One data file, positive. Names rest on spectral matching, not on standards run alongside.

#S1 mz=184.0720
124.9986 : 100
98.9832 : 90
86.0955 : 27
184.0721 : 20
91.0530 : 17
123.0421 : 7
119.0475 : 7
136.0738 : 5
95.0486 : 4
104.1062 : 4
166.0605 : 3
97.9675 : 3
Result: Fragments: 124.9986 C2H6O4P+, 104.1062 C5H14NO+, 98.9832 H4O4P+, 86.0955 C5H12N+. Level 3: C5H14NO4P | [M+H]+ | Phosphocholine or isomer | [N+](C)(C)(C)CCOP(=O)([O-])O. (Organic nitrogen compounds > Organonitrogen compounds). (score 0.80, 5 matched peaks). Observed at 16 s.

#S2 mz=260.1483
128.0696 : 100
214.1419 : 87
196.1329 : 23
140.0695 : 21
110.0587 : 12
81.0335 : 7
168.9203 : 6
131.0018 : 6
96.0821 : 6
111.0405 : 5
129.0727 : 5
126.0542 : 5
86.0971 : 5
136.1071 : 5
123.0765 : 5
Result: Peaks explained: 214.1419 C11H20NO3+, 140.0695 C7H10NO2+, 128.0696 C6H10NO2+, 126.0542 C6H8NO2+, 110.0587 C6H8NO+, 81.0335 C5H5O+. Ion C12H22NO5+, likely [M+H]+ of C12H21NO5; structure open. Likely class: Carboxylic acids and derivatives. Observed at 38 s.

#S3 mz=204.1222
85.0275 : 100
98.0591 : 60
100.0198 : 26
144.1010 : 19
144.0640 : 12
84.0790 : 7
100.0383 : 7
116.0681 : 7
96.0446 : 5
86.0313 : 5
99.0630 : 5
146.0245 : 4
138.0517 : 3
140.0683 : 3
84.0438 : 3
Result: Peaks explained: 98.0591 C5H8NO+, 85.0275 C4H5O2+. Composition C9H18NO4+; not identified further. Observed at 15 s.

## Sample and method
Organism: Mus musculus
Acquired on: maXis
Preparation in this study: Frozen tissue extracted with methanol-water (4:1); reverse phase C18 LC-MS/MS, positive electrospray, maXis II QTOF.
This injection: extract: methanol-water (4:1); sex: male; material: small intestine; latitude and longitude as deposited: 32.88 N, 117.23 W; method: C18 reverse phase, ESI positive, maXis II; medium: protein restricted; treatment: gavage of labeled Tyr-CA
Project: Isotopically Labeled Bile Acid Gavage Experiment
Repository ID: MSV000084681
